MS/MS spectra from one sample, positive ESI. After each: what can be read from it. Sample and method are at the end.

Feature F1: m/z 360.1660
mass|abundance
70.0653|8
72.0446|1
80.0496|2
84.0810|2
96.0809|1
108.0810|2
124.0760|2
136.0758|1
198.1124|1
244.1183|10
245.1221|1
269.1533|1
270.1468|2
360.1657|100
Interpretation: Composition C16H26NO8+; not identified further. Estimated probability 0.96. tR 21.6 min. Collision energy 53.

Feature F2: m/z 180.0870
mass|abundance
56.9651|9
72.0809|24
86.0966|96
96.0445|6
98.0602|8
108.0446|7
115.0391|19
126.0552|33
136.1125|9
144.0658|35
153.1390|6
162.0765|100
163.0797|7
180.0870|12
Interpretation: C6H14NO5+; most likely C6H13NO5 as [M+H]+. No structure assigned. Estimated probability 0.99. tR 21.7 min. Collision energy 53.

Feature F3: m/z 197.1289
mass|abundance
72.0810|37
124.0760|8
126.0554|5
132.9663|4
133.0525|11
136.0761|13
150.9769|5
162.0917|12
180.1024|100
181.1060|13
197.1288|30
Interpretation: Composition C10H17N2O2+; not identified further. Estimated probability 1.00. tR 21.7 min. Collision energy 53.

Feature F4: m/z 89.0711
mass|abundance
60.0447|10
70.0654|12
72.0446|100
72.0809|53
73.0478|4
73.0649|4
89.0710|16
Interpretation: C3H9N2O+; most likely C3H8N2O as [M+H]+. No structure assigned. Estimated probability 1.00. tR 21.7 min. Collision energy 53.
Candidates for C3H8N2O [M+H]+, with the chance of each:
beta-alaninamide, NCCC(N)=O, p=0.19
none of these, p=0.81

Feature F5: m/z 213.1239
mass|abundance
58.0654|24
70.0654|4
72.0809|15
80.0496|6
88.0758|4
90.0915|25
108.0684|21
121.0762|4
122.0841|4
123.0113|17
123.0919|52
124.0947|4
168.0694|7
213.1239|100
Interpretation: Ion formula probably C10H17N2O3+. Estimated probability 0.83. tR 21.7 min. Collision energy 53.

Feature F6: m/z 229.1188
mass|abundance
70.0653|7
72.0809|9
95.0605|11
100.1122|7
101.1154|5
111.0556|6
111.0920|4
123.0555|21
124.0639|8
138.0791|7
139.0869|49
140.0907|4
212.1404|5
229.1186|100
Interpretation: Composition C10H17N2O4+; not identified further. Estimated probability 0.96. tR 21.7 min. Collision energy 53.

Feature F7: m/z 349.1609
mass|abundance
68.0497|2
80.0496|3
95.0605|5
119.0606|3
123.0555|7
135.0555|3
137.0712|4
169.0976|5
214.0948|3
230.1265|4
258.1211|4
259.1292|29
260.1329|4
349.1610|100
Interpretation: Ion formula probably C14H25N2O8+. Estimated probability 0.52. tR 21.7 min. Collision energy 53.

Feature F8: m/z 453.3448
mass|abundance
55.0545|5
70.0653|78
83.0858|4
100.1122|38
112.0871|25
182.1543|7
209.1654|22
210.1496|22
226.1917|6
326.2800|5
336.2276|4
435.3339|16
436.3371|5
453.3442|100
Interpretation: Ion formula probably C24H45N4O4+. Estimated probability 0.81. tR 21.7 min. Collision energy 53.
Candidates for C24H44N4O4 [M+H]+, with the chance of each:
O=C1CCCCC(=O)NCCCCCCNC(=O)CCCCC(=O)NCCCCCCN1, p=0.30
none of these, p=0.70

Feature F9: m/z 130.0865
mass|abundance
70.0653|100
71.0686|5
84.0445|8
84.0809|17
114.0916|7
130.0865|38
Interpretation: Composition C6H12NO2+; not identified further. Estimated probability 1.00. tR 21.7 min. Collision energy 53.

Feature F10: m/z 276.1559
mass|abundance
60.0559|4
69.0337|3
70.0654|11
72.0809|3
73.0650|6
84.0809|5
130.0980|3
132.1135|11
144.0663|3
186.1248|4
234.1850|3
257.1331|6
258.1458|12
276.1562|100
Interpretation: Ion formula probably C11H22N3O5+. Estimated probability 0.63. tR 21.8 min. Collision energy 53.

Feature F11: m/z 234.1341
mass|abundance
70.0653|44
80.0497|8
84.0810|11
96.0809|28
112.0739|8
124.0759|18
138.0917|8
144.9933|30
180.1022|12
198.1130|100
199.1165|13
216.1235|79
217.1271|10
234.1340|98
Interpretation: C10H20NO5+; most likely C10H19NO5 as [M+H]+. No structure assigned. Estimated probability 0.93. tR 21.8 min. Collision energy 53.

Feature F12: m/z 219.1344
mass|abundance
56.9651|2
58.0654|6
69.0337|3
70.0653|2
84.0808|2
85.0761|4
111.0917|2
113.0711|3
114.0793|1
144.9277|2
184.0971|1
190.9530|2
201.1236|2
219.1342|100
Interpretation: C9H19N2O4+; most likely C9H18N2O4 as [M+H]+. No structure assigned. Estimated probability 0.95. tR 21.8 min. Collision energy 53.

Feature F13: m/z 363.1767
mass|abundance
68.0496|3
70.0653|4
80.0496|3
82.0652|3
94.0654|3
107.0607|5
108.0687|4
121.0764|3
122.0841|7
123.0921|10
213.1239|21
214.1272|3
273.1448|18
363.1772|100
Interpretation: Formula C15H26N2O8 ([M+H]+), rings plus double bonds: 4. No structure assigned. tR 21.8 min. Collision energy 53.

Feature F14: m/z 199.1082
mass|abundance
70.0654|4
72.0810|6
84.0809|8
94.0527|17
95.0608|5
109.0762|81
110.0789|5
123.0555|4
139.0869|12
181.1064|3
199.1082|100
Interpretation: Composition C9H15N2O3+; not identified further. Another ion of the same compound would help confirm this. Estimated probability 0.96. tR 21.8 min. Collision energy 53.

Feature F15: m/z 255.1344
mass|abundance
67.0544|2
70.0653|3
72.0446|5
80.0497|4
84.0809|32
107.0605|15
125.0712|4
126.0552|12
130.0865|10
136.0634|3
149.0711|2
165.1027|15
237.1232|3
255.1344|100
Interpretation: Ion formula probably C12H19N2O4+. Likely class: Carboxylic acids and derivatives. Estimated probability 0.83. tR 21.8 min. Collision energy 53.

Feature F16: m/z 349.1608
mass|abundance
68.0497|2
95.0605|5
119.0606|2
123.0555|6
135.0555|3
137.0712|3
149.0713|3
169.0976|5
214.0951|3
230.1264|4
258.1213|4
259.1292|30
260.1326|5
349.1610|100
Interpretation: Ion formula probably C14H25N2O8+. Estimated probability 0.52. tR 21.8 min. Collision energy 53.

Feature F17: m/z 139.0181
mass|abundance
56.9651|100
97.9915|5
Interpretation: Not annotated. tR 21.9 min. Collision energy 53.

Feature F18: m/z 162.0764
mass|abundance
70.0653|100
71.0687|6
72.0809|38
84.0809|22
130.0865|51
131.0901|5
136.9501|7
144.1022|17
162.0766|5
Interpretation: Ion formula probably C6H12NO4+. Estimated probability 0.78. tR 21.9 min. Collision energy 53.

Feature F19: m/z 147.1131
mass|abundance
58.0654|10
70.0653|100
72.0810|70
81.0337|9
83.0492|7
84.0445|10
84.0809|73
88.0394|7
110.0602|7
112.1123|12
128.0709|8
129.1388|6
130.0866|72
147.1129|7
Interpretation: Composition C6H15N2O2+; not identified further. Estimated probability 1.00. tR 21.9 min. Collision energy 53.

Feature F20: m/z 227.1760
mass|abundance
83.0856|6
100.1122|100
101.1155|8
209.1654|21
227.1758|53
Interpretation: Composition C12H23N2O2+; not identified further. Estimated probability 1.00. tR 21.9 min. Collision energy 53.

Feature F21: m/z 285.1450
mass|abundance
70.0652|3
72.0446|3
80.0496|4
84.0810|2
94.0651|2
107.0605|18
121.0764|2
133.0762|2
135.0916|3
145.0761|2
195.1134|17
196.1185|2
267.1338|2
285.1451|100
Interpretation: Ion formula probably C13H21N2O5+. Estimated probability 0.78. tR 21.9 min. Collision energy 53.

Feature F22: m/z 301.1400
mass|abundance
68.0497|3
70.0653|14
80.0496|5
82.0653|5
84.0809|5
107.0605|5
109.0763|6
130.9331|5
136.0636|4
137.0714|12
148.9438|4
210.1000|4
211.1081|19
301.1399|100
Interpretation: Composition C13H21N2O6+; not identified further. Estimated probability 0.93. tR 21.9 min. Collision energy 53.

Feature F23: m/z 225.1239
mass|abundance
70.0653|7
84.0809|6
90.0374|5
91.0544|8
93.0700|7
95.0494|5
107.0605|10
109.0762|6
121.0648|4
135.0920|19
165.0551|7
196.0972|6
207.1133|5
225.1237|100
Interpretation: C11H17N2O3+; most likely C11H16N2O3 as [M+H]+. No structure assigned. Estimated probability 0.84. tR 21.9 min. Collision energy 53.

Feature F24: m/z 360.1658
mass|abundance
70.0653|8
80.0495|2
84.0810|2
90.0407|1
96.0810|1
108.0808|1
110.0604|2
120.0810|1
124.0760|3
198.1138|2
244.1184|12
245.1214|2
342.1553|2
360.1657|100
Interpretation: Composition C16H26NO8+; not identified further. Estimated probability 0.96. tR 21.9 min. Collision energy 53.

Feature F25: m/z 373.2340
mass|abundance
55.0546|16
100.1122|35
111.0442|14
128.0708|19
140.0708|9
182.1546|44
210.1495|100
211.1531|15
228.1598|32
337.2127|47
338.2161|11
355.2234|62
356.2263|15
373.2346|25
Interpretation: C18H33N2O6+; most likely C18H32N2O6 as [M+H]+. No structure assigned. Estimated probability 0.98. tR 21.9 min. Collision energy 53.
Candidates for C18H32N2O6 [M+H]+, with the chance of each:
O=C(O)CCCCC(=O)NCCCCCCNC(=O)CCCCC(=O)O, p=0.62
none of these, p=0.38

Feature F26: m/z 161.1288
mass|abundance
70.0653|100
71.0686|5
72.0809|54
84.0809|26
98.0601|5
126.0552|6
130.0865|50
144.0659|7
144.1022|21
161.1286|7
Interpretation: Composition C7H17N2O2+; not identified further. Estimated probability 1.00. tR 21.9 min. Collision energy 53.

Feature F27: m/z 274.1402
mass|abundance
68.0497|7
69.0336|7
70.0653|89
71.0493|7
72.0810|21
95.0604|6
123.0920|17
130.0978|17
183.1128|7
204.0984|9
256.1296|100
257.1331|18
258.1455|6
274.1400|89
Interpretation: Composition C11H20N3O5+; not identified further. Estimated probability 0.99. tR 21.9 min. Collision energy 53.

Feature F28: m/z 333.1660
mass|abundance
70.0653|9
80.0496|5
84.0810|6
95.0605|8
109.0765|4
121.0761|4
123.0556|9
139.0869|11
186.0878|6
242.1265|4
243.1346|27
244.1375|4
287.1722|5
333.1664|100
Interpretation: C14H25N2O7+; most likely C14H24N2O7 as [M+H]+. No structure assigned. Estimated probability 0.75. tR 22.0 min. Collision energy 53.

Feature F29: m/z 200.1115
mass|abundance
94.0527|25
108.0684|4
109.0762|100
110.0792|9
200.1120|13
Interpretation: No confident match or formula. tR 22.0 min. Collision energy 53.

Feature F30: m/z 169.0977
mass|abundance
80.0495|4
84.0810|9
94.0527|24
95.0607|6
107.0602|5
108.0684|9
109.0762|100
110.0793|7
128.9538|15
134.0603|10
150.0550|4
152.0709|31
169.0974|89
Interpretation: Composition C8H13N2O2+; not identified further. Estimated probability 0.96. tR 22.0 min. Collision energy 53.

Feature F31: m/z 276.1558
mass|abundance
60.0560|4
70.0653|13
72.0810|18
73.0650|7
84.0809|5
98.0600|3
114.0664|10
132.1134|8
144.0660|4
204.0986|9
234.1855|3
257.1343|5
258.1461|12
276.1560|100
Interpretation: Ion formula probably C11H22N3O5+. Estimated probability 0.76. tR 22.0 min. Collision energy 53.

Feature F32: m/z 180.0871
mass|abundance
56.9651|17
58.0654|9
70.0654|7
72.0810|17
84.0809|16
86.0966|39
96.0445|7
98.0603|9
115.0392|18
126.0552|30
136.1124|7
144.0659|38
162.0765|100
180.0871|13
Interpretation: Composition C6H14NO5+; not identified further. Estimated probability 1.00. tR 22.0 min. Collision energy 53.

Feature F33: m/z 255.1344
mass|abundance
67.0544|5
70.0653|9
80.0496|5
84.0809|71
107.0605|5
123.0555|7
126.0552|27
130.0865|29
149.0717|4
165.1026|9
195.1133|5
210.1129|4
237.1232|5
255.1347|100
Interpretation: Composition C12H19N2O4+; not identified further. Estimated probability 1.00. tR 22.1 min. Collision energy 53.
Candidates, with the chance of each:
NC(CCCC[n+]1cc(O)cc(CO)c1)C(=O)O as [M]+, p=0.12
Pyridosine, Cc1cc(=O)c(O)cn1CCCCC(N)C(=O)O as [M+H]+, p=0.10
Cc1c(O)c(=O)ccn1CCCCC(N)C(=O)O as [M+H]+, p=0.04
none of these, p=0.74

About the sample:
Source given for the study: Mus musculus
MS platform: Thermo Q Exactive Orbitrap
Run details: chromatography: HILIC; Merck SeQuant ZIC-pHILIC (150 x 2.1mm,5um); material: Feces
Dataset: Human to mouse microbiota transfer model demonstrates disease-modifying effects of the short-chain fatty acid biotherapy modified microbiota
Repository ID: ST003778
